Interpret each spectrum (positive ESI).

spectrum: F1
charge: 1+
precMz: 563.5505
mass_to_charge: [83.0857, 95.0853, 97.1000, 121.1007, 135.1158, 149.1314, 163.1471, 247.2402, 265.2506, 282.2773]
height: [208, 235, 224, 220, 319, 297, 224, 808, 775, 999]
assignment: ["C6H11+", "C7H11+", "C7H13+", "C9H13+", "C10H15+", "C11H17+", "C12H19+", "C13H31N2O2+", null, "C18H36NO+"]
Assignment: The ion is C36H71N2O2+. Likely class: Fatty Acyls. Elutes at 8.9 min.

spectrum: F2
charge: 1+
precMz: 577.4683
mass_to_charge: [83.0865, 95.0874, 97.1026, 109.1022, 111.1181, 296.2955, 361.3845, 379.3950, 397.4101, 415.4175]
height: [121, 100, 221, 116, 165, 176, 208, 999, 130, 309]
assignment: [null, null, "C7H13+", "C8H13+", "C8H15+", null, null, "C26H51O+", null, "C26H55O3+"]
Assignment: C32H64O8, [M+H]+: CC(O)CCCCCCCCCCCCCCCCCCCCCC(O)CCOC1OC(CO)C(O)C(O)C1O or an isomer (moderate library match). Branching and double-bond position are not determined by this spectrum. (Lipids and lipid-like molecules / Fatty Acyls). Elutes at 8.9 min.

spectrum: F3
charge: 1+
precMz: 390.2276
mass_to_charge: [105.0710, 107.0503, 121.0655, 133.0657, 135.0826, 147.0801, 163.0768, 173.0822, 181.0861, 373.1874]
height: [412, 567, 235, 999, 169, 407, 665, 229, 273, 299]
assignment: ["C8H9+", "C7H7O+", "C8H9O+", "C9H9O+", null, "C10H11O+", "C10H11O2+", "C8H13O4+", "C10H13O3+", null]
Assignment: The ion is C22H32NO5+. Elutes at 9.0 min.

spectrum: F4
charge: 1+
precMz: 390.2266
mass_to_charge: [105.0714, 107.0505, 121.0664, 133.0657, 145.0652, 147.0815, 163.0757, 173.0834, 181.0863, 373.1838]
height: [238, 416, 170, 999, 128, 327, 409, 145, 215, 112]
assignment: ["C8H9+", "C7H7O+", "C8H9O+", "C9H9O+", "C10H9O+", "C10H11O+", "C10H11O2+", null, "C10H13O3+", null]
Assignment: The ion is C22H32NO5+. Elutes at 9.0 min.

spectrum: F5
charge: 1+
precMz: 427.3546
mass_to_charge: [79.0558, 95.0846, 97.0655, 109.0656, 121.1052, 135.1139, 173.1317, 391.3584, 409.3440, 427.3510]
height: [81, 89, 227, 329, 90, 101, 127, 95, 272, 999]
assignment: ["C6H7+", "C7H11+", "C6H9O+", "C7H9O+", null, "C5H15N2O2+", "C13H17+", null, "C24H45N2O3+ (loss of H2O)", "precursor"]
Assignment: Level 4: C24H47N2O4+. Elutes at 9.0 min.

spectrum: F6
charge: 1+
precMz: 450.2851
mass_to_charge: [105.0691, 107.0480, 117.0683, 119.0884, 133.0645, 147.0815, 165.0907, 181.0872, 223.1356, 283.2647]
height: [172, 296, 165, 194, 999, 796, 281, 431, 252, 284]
assignment: ["C8H9+", "C7H7O+", null, null, "C9H9O+", "C10H11O+", "C10H13O2+", "C10H13O3+", null, "C18H35O2+"]
Assignment: The ion is C25H40NO6+. Likely class: Benzene and substituted derivatives. Elutes at 9.0 min.

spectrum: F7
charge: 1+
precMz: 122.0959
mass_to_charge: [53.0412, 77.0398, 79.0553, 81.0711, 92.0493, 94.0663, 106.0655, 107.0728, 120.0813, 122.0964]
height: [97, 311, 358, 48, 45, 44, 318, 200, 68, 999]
assignment: [null, "C6H5+ (loss of C2H7N)", "C6H7+ (loss of C2H5N)", "C6H9+ (loss of C2H3N)", "C6H6N+ (loss of C2H6)", "C6H8N+ (loss of C2H4)", "C7H8N+ (loss of CH4)", null, null, "precursor"]
Assignment: Likely formula C8H11N ([M+H]+, ion C8H12N+). Likely class: Pyridines and derivatives. Elutes at 9.0 min.
Structure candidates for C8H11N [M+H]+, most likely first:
  2,4,6-Trimethylpyridine, Cc1cc(C)nc(C)c1, p=29%
  2,3,6-trimethylpyridine, Cc1ccc(C)c(C)n1, p=6%
  other, p=65%

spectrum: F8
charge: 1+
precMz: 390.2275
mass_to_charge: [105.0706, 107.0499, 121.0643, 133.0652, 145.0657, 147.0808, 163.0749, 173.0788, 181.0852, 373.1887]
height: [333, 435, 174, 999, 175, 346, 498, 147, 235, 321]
assignment: ["C8H9+", "C7H7O+", "C8H9O+", "C9H9O+", "C10H9O+", "C10H11O+", "C10H11O2+", null, "C10H13O3+", null]
Assignment: The ion is C22H32NO5+. Elutes at 9.0 min.

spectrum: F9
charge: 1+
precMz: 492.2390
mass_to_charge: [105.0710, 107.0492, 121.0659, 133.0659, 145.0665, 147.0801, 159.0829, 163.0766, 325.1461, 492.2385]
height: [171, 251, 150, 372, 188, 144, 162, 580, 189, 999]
assignment: ["C8H9+", "C7H7O+", "C8H9O+", "C9H9O+", "C10H9O+", "C10H11O+", null, "C10H11O2+", "C20H21O4+", "precursor"]
Assignment: Likely formula C29H30O6 ([M+NH4]+, ion C29H34NO6+). Elutes at 9.1 min.
Structure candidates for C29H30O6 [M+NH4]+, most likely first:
  CC(c1ccc(OCC2CO2)cc1)(c1ccc(OCC2CO2)cc1)c1ccc(OCC2CO2)cc1, p=12%
  c1cc(OCC2CO2)ccc1Cc1ccc(OCC2CO2)c(Cc2ccc(OCC3CO3)cc2)c1, p=5%
  other, p=83%

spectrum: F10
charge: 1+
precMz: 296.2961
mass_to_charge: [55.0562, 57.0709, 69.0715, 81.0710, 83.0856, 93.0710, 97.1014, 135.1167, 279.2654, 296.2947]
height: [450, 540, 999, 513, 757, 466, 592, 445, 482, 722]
assignment: [null, "C4H9+", "C5H9+", "C6H9+", "C6H11+", "C7H9+", "C7H13+", "C10H15+", null, "precursor"]
Assignment: The ion is C19H38NO+. Elutes at 9.1 min.

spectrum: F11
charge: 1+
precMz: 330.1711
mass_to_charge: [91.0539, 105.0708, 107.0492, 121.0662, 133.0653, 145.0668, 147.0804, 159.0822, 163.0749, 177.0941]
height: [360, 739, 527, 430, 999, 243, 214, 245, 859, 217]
assignment: ["C7H7+", null, "C7H7O+", "C8H9O+", "C9H9O+", "C10H9O+", "C10H11O+", "C11H11O+", "C10H11O2+", null]
Assignment: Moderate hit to 2,2`-{Methylenebis[(4,1-phenylene)oxymethylene]}bis(oxirane), c1cc(OCC2CO2)ccc1Cc1ccc(OCC2CO2)cc1; C19H20O4 as [M+NH4]+. The formula is firmer than the structure. Elutes at 9.1 min.

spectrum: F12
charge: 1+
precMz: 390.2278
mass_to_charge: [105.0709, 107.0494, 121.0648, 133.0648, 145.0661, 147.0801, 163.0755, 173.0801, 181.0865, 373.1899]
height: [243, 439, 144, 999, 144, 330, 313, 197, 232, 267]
assignment: ["C8H9+", "C7H7O+", "C8H9O+", "C9H9O+", "C10H9O+", "C10H11O+", "C10H11O2+", "C8H13O4+", "C10H13O3+", null]
Assignment: The ion is C22H32NO5+. Elutes at 9.1 min.

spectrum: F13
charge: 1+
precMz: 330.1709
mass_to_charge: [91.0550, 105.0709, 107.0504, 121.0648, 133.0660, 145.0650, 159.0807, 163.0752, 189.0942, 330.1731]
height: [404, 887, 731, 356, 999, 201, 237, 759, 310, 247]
assignment: ["C7H7+", null, "C7H7O+", "C8H9O+", "C9H9O+", "C10H9O+", "C11H11O+", "C10H11O2+", null, "precursor"]
Assignment: Tentative: 2,2`-{Methylenebis[(4,1-phenylene)oxymethylene]}bis(oxirane) (C19H20O4, [M+NH4]+), c1cc(OCC2CO2)ccc1Cc1ccc(OCC2CO2)cc1, or a close isomer. Elutes at 9.1 min.

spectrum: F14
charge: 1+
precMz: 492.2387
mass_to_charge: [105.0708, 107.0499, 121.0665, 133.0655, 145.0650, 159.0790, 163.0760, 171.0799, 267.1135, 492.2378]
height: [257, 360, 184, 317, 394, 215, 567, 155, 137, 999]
assignment: ["C8H9+", "C7H7O+", "C8H9O+", "C9H9O+", "C10H9O+", null, "C10H11O2+", "C12H11O+", null, "precursor"]
Assignment: The ion is C29H34NO6+. Elutes at 9.1 min.

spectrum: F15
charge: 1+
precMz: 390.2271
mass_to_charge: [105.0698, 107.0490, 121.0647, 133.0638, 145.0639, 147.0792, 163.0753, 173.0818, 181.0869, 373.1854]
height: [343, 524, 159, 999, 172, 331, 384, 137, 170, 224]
assignment: ["C8H9+", "C7H7O+", "C8H9O+", "C9H9O+", "C10H9O+", null, "C10H11O2+", "C8H13O4+", "C10H13O3+", null]
Assignment: The ion is C22H32NO5+. Elutes at 9.2 min.

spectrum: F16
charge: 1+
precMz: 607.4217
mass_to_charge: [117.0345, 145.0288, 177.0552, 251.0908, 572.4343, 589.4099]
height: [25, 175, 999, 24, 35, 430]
assignment: [null, "C9H5O2+", "C10H9O3+", null, null, "C35H57O7+ (loss of H2O)"]
Assignment: Likely formula C35H58O8 ([M+H]+, ion C35H59O8+). Likely class: Cinnamic acids and derivatives. Elutes at 9.2 min.
Structure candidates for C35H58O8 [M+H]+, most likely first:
  COc1cc(C=CC(=O)OCC(O)COC(=O)CCCCCCCCCCCCCCCCCCCCCO)ccc1O (in silico), p=13%
  COc1cc(C=CC(=O)OCCCCCCCCCCCCCCCCCCCCCC(=O)OCC(O)CO)ccc1O (in silico), p=9%
  other, p=78%

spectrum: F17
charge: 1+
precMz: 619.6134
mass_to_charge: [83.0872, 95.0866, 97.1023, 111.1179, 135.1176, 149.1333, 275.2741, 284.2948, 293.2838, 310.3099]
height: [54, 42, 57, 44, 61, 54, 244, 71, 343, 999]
assignment: ["C6H11+", "C7H11+", "C7H13+", "C8H15+", "C10H15+", "C11H17+", "C20H35+", "C18H38NO+", "C20H37O+", "C20H40NO+"]
Assignment: The ion is C40H79N2O2+. Elutes at 9.3 min.

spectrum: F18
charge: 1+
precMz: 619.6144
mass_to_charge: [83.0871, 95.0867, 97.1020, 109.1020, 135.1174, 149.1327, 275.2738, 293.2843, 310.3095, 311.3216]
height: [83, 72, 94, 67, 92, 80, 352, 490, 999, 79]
assignment: ["C6H11+", "C7H11+", "C7H13+", "C8H13+", "C10H15+", "C11H17+", "C20H35+", "C20H37O+", "C20H40NO+", null]
Assignment: The ion is C40H79N2O2+. Elutes at 9.3 min.

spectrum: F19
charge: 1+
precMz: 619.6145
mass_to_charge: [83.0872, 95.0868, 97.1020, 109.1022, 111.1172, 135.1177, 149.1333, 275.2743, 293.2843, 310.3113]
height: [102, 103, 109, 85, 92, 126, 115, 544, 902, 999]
assignment: ["C6H11+", "C7H11+", "C7H13+", "C8H13+", "C8H15+", "C10H15+", "C11H17+", "C20H35+", "C20H37O+", "C20H40NO+"]
Assignment: The ion is C40H79N2O2+. Elutes at 9.4 min.

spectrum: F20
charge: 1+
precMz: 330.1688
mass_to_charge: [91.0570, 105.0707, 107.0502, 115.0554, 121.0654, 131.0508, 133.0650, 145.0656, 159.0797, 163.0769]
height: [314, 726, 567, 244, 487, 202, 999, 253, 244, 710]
assignment: [null, null, "C7H7O+", "C9H7+", "C8H9O+", null, "C9H9O+", "C10H9O+", "C11H11O+", "C10H11O2+"]
Assignment: Level 3: C19H20O4 | [M+NH4]+ | 2,2`-{Methylenebis[(4,1-phenylene)oxymethylene]}bis(oxirane) or isomer | c1cc(OCC2CO2)ccc1Cc1ccc(OCC2CO2)cc1. Elutes at 9.4 min.

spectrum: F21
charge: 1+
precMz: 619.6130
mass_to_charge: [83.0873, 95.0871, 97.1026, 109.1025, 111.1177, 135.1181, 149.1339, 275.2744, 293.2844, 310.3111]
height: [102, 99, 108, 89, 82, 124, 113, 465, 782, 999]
assignment: ["C6H11+", "C7H11+", "C7H13+", "C8H13+", "C8H15+", "C10H15+", "C11H17+", "C20H35+", "C20H37O+", "C20H40NO+"]
Assignment: The ion is C40H79N2O2+. Elutes at 9.4 min.

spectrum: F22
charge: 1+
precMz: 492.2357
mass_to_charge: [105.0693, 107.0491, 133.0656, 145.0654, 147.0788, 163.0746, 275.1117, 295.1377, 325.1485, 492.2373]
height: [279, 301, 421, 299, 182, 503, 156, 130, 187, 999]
assignment: ["C8H9+", "C7H7O+", "C9H9O+", "C10H9O+", null, "C10H11O2+", null, null, null, "precursor"]
Assignment: The ion is C29H34NO6+. Elutes at 9.4 min.

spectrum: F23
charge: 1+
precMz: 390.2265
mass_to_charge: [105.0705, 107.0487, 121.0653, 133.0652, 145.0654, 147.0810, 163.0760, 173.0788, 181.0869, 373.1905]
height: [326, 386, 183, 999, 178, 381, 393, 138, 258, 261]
assignment: ["C8H9+", "C7H7O+", "C8H9O+", "C9H9O+", "C10H9O+", "C10H11O+", "C10H11O2+", null, "C10H13O3+", null]
Assignment: The ion is C22H32NO5+. Elutes at 9.5 min.

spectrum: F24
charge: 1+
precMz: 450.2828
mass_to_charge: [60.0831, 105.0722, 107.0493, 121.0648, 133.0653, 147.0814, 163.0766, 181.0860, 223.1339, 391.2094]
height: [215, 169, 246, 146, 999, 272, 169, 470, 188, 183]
assignment: [null, null, "C7H7O+", "C8H9O+", "C9H9O+", "C10H11O+", "C10H11O2+", "C10H13O3+", "C13H19O3+", "C22H31O6+ (loss of C3H9N)"]
Assignment: Likely formula C25H36O6 ([M+NH4]+, ion C25H40NO6+). Likely class: Benzene and substituted derivatives. Elutes at 9.5 min.

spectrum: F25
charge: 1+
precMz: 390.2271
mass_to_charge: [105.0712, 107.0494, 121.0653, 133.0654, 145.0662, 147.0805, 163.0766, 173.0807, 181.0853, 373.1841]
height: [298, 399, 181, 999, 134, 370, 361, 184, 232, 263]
assignment: ["C8H9+", "C7H7O+", "C8H9O+", "C9H9O+", "C10H9O+", "C10H11O+", "C10H11O2+", "C8H13O4+", "C10H13O3+", null]
Assignment: The ion is C22H32NO5+. Elutes at 9.5 min.

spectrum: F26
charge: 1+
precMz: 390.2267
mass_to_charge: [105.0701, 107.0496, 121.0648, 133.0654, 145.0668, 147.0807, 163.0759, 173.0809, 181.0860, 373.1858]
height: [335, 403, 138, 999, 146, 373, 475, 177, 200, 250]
assignment: ["C8H9+", "C7H7O+", "C8H9O+", "C9H9O+", "C10H9O+", "C10H11O+", "C10H11O2+", "C8H13O4+", "C10H13O3+", null]
Assignment: The ion is C22H32NO5+. Elutes at 9.5 min.

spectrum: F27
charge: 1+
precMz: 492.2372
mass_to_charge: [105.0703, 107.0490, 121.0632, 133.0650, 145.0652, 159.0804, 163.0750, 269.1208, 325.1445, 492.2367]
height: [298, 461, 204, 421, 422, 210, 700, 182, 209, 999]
assignment: ["C8H9+", "C7H7O+", null, "C9H9O+", "C10H9O+", "C11H11O+", "C10H11O2+", null, "C20H21O4+", "precursor"]
Assignment: The ion is C29H34NO6+. Elutes at 9.5 min.

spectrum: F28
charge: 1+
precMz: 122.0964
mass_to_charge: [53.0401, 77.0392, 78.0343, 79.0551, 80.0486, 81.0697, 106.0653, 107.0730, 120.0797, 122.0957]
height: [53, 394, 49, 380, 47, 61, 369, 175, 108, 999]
assignment: ["C4H5+ (loss of C4H7N)", "C6H5+ (loss of C2H7N)", "C5H4N+ (loss of C3H8)", "C6H7+ (loss of C2H5N)", "C5H6N+ (loss of C3H6)", "C6H9+ (loss of C2H3N)", "C7H8N+ (loss of CH4)", null, null, "precursor"]
Assignment: Likely formula C8H11N ([M+H]+, ion C8H12N+). Likely class: Pyridines and derivatives. Elutes at 9.6 min.
Structure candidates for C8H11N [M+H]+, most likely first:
  2,4,6-Trimethylpyridine, Cc1cc(C)nc(C)c1, p=28%
  2,3,6-trimethylpyridine, Cc1ccc(C)c(C)n1, p=6%
  2,3,5-Trimethylpyridine, Cc1cnc(C)c(C)c1, p=4%
  other, p=62%

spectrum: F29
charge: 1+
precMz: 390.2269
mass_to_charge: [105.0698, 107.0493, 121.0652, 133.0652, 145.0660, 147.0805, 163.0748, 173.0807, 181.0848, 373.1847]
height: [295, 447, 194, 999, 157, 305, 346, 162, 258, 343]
assignment: ["C8H9+", "C7H7O+", "C8H9O+", "C9H9O+", "C10H9O+", "C10H11O+", "C10H11O2+", "C8H13O4+", "C10H13O3+", null]
Assignment: The ion is C22H32NO5+. Elutes at 9.6 min.

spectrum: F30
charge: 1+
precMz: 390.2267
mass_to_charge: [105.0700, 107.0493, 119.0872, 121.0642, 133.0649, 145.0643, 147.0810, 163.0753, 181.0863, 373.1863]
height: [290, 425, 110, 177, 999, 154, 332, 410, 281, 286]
assignment: ["C8H9+", "C7H7O+", "C9H11+", "C8H9O+", "C9H9O+", "C10H9O+", "C10H11O+", "C10H11O2+", "C10H13O3+", null]
Assignment: The ion is C22H32NO5+. Elutes at 9.6 min.

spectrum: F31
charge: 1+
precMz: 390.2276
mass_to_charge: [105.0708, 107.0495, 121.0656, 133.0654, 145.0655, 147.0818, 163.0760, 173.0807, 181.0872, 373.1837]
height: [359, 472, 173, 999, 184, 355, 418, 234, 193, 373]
assignment: ["C8H9+", "C7H7O+", "C8H9O+", "C9H9O+", "C10H9O+", "C10H11O+", "C10H11O2+", "C8H13O4+", "C10H13O3+", null]
Assignment: The ion is C22H32NO5+. Elutes at 9.6 min.

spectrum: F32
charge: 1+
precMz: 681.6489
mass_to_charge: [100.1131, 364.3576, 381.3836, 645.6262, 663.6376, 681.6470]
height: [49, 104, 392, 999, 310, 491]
assignment: ["C6H14N+", "C24H46NO+", "C24H49N2O+", "C42H81N2O2+ (loss of 2 H2O)", "C42H83N2O3+ (loss of H2O)", "precursor"]
Assignment: Likely formula C42H84N2O4 ([M+H]+, ion C42H85N2O4+). Elutes at 9.6 min.
Structure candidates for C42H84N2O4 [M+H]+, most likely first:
  CCCCCCC(O)CCCCCCCCCCC(=O)NCCCCCCNC(=O)CCCCCCCCCCC(O)CCCCCC, p=46%
  CCCCCCCCC(O)CCCCCCCCC(=O)NCCCCCCNC(=O)CCCCCCCCC(O)CCCCCCCC, p=5%
  other, p=49%

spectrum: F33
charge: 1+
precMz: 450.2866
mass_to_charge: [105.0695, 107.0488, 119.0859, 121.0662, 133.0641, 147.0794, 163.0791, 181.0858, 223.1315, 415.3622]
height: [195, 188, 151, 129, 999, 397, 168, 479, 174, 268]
assignment: ["C8H9+", "C7H7O+", "C9H11+", "C8H9O+", "C9H9O+", "C10H11O+", null, "C10H13O3+", "C13H19O3+", null]
Assignment: Likely formula C25H36O6 ([M+NH4]+, ion C25H40NO6+). Likely class: Benzene and substituted derivatives. Elutes at 9.7 min.

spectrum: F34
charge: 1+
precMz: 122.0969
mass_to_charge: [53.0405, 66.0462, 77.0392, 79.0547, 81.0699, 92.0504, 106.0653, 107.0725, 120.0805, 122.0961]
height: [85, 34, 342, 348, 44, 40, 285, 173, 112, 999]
assignment: [null, null, "C6H5+ (loss of C2H7N)", "C6H7+ (loss of C2H5N)", "C6H9+ (loss of C2H3N)", "C6H6N+ (loss of C2H6)", "C7H8N+ (loss of CH4)", null, null, "precursor"]
Assignment: Likely formula C8H11N ([M+H]+, ion C8H12N+). Likely class: Pyridines and derivatives. Elutes at 9.7 min.
Structure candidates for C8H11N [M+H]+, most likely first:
  2,4,6-Trimethylpyridine, Cc1cc(C)nc(C)c1, p=28%
  2,3,6-trimethylpyridine, Cc1ccc(C)c(C)n1, p=6%
  2,3,5-Trimethylpyridine, Cc1cnc(C)c(C)c1, p=4%
  other, p=62%

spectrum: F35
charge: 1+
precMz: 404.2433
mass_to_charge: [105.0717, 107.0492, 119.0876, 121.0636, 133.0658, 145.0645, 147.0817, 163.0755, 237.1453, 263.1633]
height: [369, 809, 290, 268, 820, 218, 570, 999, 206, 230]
assignment: ["C8H9+", "C7H7O+", null, null, "C9H9O+", "C10H9O+", "C10H11O+", "C10H11O2+", null, "C16H23O3+"]
Assignment: The ion is C23H34NO5+. Elutes at 9.7 min.

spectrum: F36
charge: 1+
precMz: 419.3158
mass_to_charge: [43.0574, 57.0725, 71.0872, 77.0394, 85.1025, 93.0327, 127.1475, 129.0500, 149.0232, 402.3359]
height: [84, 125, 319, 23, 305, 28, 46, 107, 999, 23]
assignment: [null, null, "C5H11+", null, "C6H13+", null, "C9H19+", null, "C8H5O3+", null]
Assignment: [M+H]+, C26H42O4, CC(CCOC(=O)c1ccccc1C(=O)OCCC(C)CC(C)(C)C)CC(C)(C)C, Bis(3,5,5-trimethylhexyl) phthalate [level 2] Ambiguous: Maxacalcitol (C=C1C(=CC=C2CCCC3(C)C2CCC3C(C)OCCC(C)(C)O)CC(O)CC1O) fits too. Elutes at 9.7 min.

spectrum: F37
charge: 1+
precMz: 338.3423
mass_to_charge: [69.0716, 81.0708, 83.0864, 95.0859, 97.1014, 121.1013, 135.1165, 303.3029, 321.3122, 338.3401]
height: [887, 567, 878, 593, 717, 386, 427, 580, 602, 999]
assignment: ["C5H9+", "C6H9+", "C6H11+", "C7H11+", "C7H13+", "C9H13+", "C10H15+", "C22H39+ (loss of H2O + NH3)", null, "precursor"]
Assignment: The ion is C22H44NO+. Likely class: Fatty Acyls. Elutes at 9.8 min.

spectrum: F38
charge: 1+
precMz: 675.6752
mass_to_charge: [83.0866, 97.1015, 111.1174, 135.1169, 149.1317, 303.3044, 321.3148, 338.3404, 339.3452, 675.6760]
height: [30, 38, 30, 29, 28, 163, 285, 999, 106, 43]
assignment: [null, null, null, null, null, null, "C22H41O+", "C22H44NO+", null, "precursor"]
Assignment: The ion is C44H87N2O2+. Likely class: Fatty Acyls. Elutes at 9.8 min.

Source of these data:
Source given for the study: unidentified soil organisms
Mass spectrometer: TripleTOF 5600
Method: positive mode, TripleTOF 5600
Material: soil
Title: Nitrogen deposition soil samples
Repository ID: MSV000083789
